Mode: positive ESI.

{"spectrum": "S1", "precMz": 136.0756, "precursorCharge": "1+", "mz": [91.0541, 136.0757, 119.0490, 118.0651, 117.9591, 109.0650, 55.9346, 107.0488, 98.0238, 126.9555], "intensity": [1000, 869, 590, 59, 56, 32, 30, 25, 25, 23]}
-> Fragment formulas: 119.0490 C8H7O+, 118.0651 C8H8N+, 91.0541 C7H7+. Composition C8H10NO+; not identified further. Retention 8.3 min.

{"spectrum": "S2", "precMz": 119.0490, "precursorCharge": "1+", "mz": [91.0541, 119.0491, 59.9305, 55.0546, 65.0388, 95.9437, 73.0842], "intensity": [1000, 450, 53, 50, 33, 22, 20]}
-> Tentative composition C8H7O+. Retention 8.3 min.

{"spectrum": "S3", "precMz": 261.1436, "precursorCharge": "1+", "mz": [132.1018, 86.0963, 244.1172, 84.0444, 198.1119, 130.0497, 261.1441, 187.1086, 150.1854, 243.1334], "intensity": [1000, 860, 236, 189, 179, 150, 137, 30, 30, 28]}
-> Losses: H3N (ammonia) to 244.1172, C5H7NO3 (pyroglutamic acid) to 132.1018. Diagnostic: 86.0963 leucine/isoleucine immonium. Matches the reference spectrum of gamma-Glutamylleucine. Formula C11H20N2O5, ion [M+H]+, structure CC(C)CC(NC(=O)CCC(N)C(=O)O)C(=O)O. A positional isomer or stereoisomer could give the same spectrum. Retention 8.3 min.

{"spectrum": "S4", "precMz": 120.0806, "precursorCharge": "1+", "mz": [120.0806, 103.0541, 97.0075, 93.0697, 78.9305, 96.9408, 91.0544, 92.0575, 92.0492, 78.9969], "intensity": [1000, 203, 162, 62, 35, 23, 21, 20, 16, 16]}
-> Fragment formulas: 103.0541 C8H7+, 93.0697 C7H9+, 92.0492 C6H6N+, 91.0544 C7H7+. Composition C8H10N+; not identified further. Retention 8.4 min.

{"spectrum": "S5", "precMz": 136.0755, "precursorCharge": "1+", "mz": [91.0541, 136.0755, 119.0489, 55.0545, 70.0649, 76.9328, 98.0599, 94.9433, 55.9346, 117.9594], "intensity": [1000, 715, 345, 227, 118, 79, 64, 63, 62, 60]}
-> Fragments: 119.0489 C8H7O+, 91.0541 C7H7+. Composition C8H10NO+; not identified further. May be an in-source fragment. Retention 8.4 min.

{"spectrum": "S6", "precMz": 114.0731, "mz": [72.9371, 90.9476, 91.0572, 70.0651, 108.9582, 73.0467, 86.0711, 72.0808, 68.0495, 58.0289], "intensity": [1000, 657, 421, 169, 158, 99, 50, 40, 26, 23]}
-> No annotation. Retention 8.5 min.

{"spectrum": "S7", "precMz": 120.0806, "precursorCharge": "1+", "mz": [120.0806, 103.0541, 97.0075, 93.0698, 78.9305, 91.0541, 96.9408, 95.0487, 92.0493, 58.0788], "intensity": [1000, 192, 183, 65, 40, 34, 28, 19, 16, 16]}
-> Peaks explained: 103.0541 C8H7+, 93.0698 C7H9+, 92.0493 C6H6N+, 91.0541 C7H7+. Composition C8H10N+; not identified further. Retention 8.5 min.

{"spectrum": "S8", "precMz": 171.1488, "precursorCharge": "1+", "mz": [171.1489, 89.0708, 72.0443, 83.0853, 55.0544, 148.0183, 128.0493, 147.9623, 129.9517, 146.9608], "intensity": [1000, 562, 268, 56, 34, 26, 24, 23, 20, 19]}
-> Fragment formulas: 89.0708 C3H9N2O+, 83.0853 C6H11+, 72.0443 C3H6NO+, 55.0544 C4H7+. C9H19N2O+; most likely C9H18N2O as [M+H]+. No structure assigned. Retention 8.5 min.
Ranked candidates for C9H18N2O [M+H]+: 3-Cyclohexyl-1,1-dimethylurea, CN(C)C(=O)NC1CCCCC1: 0.37; other: 0.63

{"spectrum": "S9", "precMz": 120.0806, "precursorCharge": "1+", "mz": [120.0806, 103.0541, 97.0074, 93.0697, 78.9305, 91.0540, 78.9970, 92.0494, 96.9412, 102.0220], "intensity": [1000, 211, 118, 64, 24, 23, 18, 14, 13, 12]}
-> Fragments: 103.0541 C8H7+, 93.0697 C7H9+, 91.0540 C7H7+. Composition C8H10N+; not identified further. Retention 8.6 min.

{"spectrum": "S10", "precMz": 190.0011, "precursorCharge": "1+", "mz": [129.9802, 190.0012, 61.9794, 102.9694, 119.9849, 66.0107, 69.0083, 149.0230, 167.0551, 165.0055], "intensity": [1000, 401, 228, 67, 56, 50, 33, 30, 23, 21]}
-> C5H5ClN3O3+; most likely C5H4ClN3O3 as [M+H]+. No structure assigned. Retention 8.7 min.

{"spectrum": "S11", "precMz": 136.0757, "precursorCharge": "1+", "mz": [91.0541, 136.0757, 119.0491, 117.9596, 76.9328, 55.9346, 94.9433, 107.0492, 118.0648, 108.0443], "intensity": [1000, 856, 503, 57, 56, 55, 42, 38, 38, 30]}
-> Fragment formulas: 119.0491 C8H7O+, 91.0541 C7H7+. Composition C8H10NO+; not identified further. Retention 8.7 min.

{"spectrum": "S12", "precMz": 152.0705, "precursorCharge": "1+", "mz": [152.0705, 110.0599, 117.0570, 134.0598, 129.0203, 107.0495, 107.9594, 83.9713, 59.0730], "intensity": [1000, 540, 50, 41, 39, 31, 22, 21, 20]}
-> Fragments: 134.0598 C8H8NO+, 110.0599 C6H8NO+, 107.0495 C7H7O+. Composition C8H10NO2+; not identified further. Retention 8.8 min.

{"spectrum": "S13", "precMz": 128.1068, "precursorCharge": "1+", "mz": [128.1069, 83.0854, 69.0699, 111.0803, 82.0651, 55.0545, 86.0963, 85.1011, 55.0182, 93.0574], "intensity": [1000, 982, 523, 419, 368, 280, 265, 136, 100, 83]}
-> Peaks explained: 111.0803 C7H11O+, 83.0854 C6H11+, 69.0699 C5H9+. Composition C7H14NO+; not identified further. Retention 8.8 min.

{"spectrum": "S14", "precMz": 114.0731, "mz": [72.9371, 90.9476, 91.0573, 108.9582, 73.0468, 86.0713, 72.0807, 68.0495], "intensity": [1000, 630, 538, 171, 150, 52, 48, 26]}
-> Unassigned. Retention 8.8 min.

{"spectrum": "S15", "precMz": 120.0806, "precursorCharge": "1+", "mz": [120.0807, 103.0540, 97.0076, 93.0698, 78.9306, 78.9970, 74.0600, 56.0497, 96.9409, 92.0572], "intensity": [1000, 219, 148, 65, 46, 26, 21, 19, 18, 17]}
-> Peaks explained: 103.0540 C8H7+, 93.0698 C7H9+, 56.0497 C3H6N+. Composition C8H10N+; not identified further. May be an in-source fragment. Retention 8.9 min.

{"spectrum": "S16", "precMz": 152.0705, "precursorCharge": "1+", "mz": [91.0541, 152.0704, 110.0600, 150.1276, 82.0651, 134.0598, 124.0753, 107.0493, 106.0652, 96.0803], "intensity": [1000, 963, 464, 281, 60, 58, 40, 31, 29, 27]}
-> Peaks explained: 134.0598 C8H8NO+, 110.0600 C6H8NO+, 91.0541 C7H7+, 82.0651 C5H8N+. Composition C8H10NO2+; not identified further. Retention 9.0 min.

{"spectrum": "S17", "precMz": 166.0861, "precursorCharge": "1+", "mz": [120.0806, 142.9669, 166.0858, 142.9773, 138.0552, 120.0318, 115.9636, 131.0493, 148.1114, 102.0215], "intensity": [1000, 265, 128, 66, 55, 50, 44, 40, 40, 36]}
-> Peaks explained: 138.0552 C7H8NO2+, 120.0806 C8H10N+. C9H12NO2+; most likely C9H11NO2 as [M+H]+. No structure assigned. Retention 9.1 min.
Ranked candidates for C9H11NO2 [M+H]+: Phenylalanine, NC(Cc1ccccc1)C(=O)O: 0.40; other: 0.60

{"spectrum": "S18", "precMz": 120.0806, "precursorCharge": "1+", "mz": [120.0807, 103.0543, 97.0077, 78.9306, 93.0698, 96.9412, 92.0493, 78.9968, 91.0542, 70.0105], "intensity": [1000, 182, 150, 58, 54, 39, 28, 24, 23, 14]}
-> Fragments: 103.0543 C8H7+, 93.0698 C7H9+, 92.0493 C6H6N+. Composition C8H10N+; not identified further. Retention 9.1 min.

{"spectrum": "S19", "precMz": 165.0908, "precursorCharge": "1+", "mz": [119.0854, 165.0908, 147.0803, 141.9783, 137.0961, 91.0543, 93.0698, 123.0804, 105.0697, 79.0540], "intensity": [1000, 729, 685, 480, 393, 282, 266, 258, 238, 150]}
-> Main product ions: 147.0803 C10H11O+, 137.0961 C9H13O+, 123.0804 C8H11O+, 119.0854 C9H11+, 93.0698 C7H9+, 91.0543 C7H7+. Composition C10H13O2+; not identified further. Retention 9.1 min.

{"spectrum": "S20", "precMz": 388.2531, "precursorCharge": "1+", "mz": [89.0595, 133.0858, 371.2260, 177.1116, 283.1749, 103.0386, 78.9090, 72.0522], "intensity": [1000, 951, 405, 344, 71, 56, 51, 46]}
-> Assigned ions: 133.0858 C6H13O3+, 89.0595 C4H9O2+. Best structure, with high confidence: Octaethylene glycol, OCCOCCOCCOCCOCCOCCOCCOCCO (C16H34O9, [M+NH4]+). Likely class: Organooxygen compounds. Retention 9.1 min.
Ranked candidates for C16H34O9 [M+NH4]+: Octaethylene glycol, OCCOCCOCCOCCOCCOCCOCCOCCO: 0.91; other: 0.09

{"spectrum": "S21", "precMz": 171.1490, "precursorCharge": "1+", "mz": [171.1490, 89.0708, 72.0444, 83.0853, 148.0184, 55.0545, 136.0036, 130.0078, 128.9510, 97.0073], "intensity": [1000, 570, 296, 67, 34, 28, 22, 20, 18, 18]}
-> Main product ions: 89.0708 C3H9N2O+, 83.0853 C6H11+, 72.0444 C3H6NO+, 55.0545 C4H7+. C9H19N2O+; most likely C9H18N2O as [M+H]+. No structure assigned. Retention 9.2 min.
Ranked candidates for C9H18N2O [M+H]+: 3-Cyclohexyl-1,1-dimethylurea, CN(C)C(=O)NC1CCCCC1: 0.38; other: 0.62

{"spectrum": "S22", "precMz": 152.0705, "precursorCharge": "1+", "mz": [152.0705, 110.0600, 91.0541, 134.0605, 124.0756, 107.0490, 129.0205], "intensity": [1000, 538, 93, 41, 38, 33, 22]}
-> Peaks explained: 134.0605 C8H8NO+, 124.0756 C7H10NO+, 110.0600 C6H8NO+, 91.0541 C7H7+. Composition C8H10NO2+; not identified further. Retention 9.2 min.

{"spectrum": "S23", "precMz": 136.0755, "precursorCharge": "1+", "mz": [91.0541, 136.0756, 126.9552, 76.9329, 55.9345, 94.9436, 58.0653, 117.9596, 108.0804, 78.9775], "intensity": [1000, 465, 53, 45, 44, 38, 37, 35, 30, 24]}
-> Composition C8H10NO+; not identified further. Retention 9.2 min.

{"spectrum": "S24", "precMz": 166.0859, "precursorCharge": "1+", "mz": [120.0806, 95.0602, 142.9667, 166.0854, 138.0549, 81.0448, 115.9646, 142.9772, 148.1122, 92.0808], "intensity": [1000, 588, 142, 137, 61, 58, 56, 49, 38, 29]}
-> Assigned ions: 138.0549 C7H8NO2+, 120.0806 C8H10N+. C9H12NO2+; most likely C9H11NO2 as [M+H]+. No structure assigned. Retention 9.3 min.

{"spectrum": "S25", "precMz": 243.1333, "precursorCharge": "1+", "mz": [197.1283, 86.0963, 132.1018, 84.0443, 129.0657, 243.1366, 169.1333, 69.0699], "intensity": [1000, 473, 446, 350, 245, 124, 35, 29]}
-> Assigned ions: 197.1283 C10H17N2O2+, 132.1018 C6H14NO2+, 86.0963 C5H12N+. C11H19N2O4+; most likely C11H18N2O4 as [M+H]+. No structure assigned. Likely class: Carboxylic acids and derivatives. Retention 9.3 min.
Ranked candidates for C11H18N2O4 [M+H]+: 3-(5-butan-2-yl-3,6-dioxopiperazin-2-yl)propanoic acid, CCC(C)C1NC(=O)C(CCC(=O)O)NC1=O: 0.06; PyroglutamylIsoleucine, CCC(C)C(NC(=O)C1CCC(=O)N1)C(=O)O: 0.06; Pyroglutamylleucine, CC(C)CC(NC(=O)C1CCC(=O)N1)C(=O)O: 0.05; other: 0.83

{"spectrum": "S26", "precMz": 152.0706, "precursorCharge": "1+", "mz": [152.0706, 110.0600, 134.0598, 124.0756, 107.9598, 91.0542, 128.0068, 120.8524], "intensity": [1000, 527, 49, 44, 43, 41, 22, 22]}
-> Fragment formulas: 134.0598 C8H8NO+, 124.0756 C7H10NO+, 110.0600 C6H8NO+, 91.0542 C7H7+. Composition C8H10NO2+; not identified further. Retention 9.3 min.

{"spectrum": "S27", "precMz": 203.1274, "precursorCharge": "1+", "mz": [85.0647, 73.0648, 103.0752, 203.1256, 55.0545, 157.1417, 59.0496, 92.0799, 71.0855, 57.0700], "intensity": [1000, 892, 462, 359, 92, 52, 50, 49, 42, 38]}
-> Fragments: 103.0752 C5H11O2+, 85.0647 C5H9O+, 73.0648 C4H9O+, 71.0855 C5H11+, 59.0496 C3H7O+, 55.0545 C4H7+. Composition C10H19O4+; not identified further. Retention 9.4 min.
Ranked candidates for C10H18O4 [M+H]+: 1,4-Butanediol diglycidyl ether, C(CCOCC1CO1)COCC1CO1: 0.18; other: 0.82

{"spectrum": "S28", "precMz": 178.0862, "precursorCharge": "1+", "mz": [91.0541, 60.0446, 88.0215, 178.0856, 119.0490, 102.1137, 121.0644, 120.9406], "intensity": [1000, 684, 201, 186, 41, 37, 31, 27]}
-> Fragment formulas: 119.0490 C8H7O+, 91.0541 C7H7+, 60.0446 C2H6NO+. Composition C10H12NO2+; not identified further. Likely class: Benzene and substituted derivatives. Retention 9.4 min.
Ranked candidates for C10H11NO2 [M+H]+: benzylpenilloaldehyde, O=CCNC(=O)Cc1ccccc1: 0.08; N-formyl-N-methyl-2-phenylacetamide, CN(C=O)C(=O)Cc1ccccc1: 0.04; other: 0.88

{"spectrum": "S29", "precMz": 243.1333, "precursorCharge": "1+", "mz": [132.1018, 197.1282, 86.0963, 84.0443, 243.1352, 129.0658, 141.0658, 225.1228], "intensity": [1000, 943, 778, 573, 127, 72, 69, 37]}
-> C11H19N2O4+; most likely C11H18N2O4 as [M+H]+. No structure assigned. Likely class: Carboxylic acids and derivatives. Retention 9.5 min.
Ranked candidates for C11H18N2O4 [M+H]+: 3-(5-butan-2-yl-3,6-dioxopiperazin-2-yl)propanoic acid, CCC(C)C1NC(=O)C(CCC(=O)O)NC1=O: 0.05; PyroglutamylIsoleucine, CCC(C)C(NC(=O)C1CCC(=O)N1)C(=O)O: 0.05; Pyroglutamylleucine, CC(C)CC(NC(=O)C1CCC(=O)N1)C(=O)O: 0.05; other: 0.85

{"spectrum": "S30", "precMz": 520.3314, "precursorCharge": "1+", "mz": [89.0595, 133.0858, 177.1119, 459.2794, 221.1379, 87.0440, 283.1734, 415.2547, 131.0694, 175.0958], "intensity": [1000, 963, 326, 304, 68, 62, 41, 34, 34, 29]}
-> Fragments: 177.1119 C8H17O4+, 133.0858 C6H13O3+, 89.0595 C4H9O2+. C22H46O12, [M+NH4]+: undecaethylene glycol or an isomer (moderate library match). OCCOCCOCCOCCOCCOCCOCCOCCOCCOCCOCCO. (Organic oxygen compounds / Organooxygen compounds). Retention 9.5 min.

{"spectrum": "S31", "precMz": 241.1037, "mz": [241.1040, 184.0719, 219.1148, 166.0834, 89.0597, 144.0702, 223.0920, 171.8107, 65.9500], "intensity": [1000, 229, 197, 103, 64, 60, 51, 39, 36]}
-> No annotation. Retention 9.5 min.

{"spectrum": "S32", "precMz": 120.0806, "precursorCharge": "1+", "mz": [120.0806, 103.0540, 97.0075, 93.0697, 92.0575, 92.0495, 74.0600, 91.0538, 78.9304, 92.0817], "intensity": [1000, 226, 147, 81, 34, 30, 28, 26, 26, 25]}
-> Fragments: 103.0540 C8H7+, 93.0697 C7H9+. Composition C8H10N+; not identified further. Retention 9.5 min.

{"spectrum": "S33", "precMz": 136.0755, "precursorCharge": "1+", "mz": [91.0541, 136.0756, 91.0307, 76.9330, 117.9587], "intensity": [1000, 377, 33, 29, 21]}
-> Composition C8H10NO+; not identified further. Retention 9.6 min.

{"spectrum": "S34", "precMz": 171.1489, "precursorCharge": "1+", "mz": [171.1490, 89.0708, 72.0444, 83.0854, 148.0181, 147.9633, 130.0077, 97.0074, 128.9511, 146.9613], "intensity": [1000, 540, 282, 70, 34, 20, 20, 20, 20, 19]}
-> Main product ions: 89.0708 C3H9N2O+, 83.0854 C6H11+, 72.0444 C3H6NO+. C9H19N2O+; most likely C9H18N2O as [M+H]+. No structure assigned. Retention 9.6 min.
Ranked candidates for C9H18N2O [M+H]+: 3-Cyclohexyl-1,1-dimethylurea, CN(C)C(=O)NC1CCCCC1: 0.38; other: 0.62

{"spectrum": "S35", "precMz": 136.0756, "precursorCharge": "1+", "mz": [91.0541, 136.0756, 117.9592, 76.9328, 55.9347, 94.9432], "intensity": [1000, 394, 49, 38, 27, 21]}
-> Composition C8H10NO+; not identified further. Retention 9.7 min.

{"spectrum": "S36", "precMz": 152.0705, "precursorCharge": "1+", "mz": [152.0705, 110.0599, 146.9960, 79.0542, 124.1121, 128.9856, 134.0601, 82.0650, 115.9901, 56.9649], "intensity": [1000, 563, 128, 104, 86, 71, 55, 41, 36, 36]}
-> Main product ions: 134.0601 C8H8NO+, 110.0599 C6H8NO+, 79.0542 C6H7+. Composition C8H10NO2+; not identified further. Retention 9.7 min.
Ranked candidates for C8H9NO2 [M+H]+: Acetaminophen, CC(=O)Nc1ccc(O)cc1: 0.35; 1,2,3,6-Tetrahydrophthalimide, O=C1NC(=O)C2CC=CCC12: 0.04; other: 0.61

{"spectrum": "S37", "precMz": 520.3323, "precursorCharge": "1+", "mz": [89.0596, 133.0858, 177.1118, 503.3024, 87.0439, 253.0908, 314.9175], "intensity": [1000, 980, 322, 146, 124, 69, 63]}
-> Fragments: 177.1118 C8H17O4+, 133.0858 C6H13O3+, 89.0596 C4H9O2+, 87.0439 C4H7O2+. Level 2: undecaethylene glycol | C22H46O12 | [M+NH4]+ | OCCOCCOCCOCCOCCOCCOCCOCCOCCOCCOCCO. Class: Organooxygen compounds. Retention 9.8 min.

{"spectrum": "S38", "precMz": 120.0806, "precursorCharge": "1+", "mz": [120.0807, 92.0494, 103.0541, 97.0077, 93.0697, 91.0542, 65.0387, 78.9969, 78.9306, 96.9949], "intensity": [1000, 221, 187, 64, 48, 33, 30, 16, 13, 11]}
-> Fragment formulas: 103.0541 C8H7+, 93.0697 C7H9+, 92.0494 C6H6N+. Composition C8H10N+; not identified further. Retention 9.8 min.

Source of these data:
Sample origin: Homo sapiens
Preparation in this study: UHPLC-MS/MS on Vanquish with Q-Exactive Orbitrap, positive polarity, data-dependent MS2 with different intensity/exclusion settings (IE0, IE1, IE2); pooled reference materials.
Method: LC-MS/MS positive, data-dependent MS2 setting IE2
Material: cord serum
Dataset: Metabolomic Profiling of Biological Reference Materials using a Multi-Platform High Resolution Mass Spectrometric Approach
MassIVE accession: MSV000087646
